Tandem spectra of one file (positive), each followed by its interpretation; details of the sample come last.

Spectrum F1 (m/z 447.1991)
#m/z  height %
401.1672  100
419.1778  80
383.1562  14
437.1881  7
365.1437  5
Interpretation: No confident match or formula. Retention time: 791 s.

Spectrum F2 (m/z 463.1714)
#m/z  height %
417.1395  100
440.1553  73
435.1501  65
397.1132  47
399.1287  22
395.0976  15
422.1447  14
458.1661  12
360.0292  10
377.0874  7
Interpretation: No confident match or formula. Retention time: 792 s.

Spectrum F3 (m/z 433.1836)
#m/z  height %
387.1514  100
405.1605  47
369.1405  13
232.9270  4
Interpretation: Unknown. Retention time: 792 s.

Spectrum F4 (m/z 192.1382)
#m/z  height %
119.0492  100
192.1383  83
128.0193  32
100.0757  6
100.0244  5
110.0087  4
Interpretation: The ion is C12H18NO+. Class: Benzene and substituted derivatives. Confidence 1.00. Retention time: 792 s.
Assigned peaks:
192.1383 C12H18NO+ precursor
119.0492 C8H7O+ (C4H11N lost)
100.0757 C5H10NO+ (C7H8 lost)

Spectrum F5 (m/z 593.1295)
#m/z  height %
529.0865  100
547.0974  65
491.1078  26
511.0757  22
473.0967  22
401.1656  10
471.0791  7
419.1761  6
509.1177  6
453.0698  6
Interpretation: Unassigned. Retention time: 792 s.

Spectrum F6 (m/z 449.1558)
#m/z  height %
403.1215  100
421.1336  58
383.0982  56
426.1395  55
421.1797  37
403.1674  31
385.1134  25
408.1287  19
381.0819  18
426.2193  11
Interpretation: No confident match or formula. Retention time: 793 s.

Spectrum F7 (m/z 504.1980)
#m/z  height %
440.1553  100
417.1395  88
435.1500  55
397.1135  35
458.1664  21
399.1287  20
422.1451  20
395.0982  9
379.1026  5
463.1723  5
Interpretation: Not annotated. Retention time: 794 s.

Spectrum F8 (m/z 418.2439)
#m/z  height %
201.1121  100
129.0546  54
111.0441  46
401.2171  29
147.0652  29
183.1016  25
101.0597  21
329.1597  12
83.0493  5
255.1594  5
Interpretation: Level 3: C20H32O8 | [M+NH4]+ | (AA-BD)2 cylic or isomer | O=C1CCCCC(=O)OCCCCOC(=O)CCCCC(=O)OCCCCO1. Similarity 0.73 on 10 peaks. Retention time: 796 s.
Assigned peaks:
401.2171 C20H33O8+ (NH3 lost)
255.1594 C14H23O4+
201.1121 C10H17O4+
183.1016 C10H15O3+
147.0652 C6H11O4+
129.0546 C6H9O3+
111.0441 C6H7O2+
101.0597 C5H9O2+
83.0493 C5H7O+

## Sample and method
Source given for the study: environmental samples
Instrument: Q Exactive
Study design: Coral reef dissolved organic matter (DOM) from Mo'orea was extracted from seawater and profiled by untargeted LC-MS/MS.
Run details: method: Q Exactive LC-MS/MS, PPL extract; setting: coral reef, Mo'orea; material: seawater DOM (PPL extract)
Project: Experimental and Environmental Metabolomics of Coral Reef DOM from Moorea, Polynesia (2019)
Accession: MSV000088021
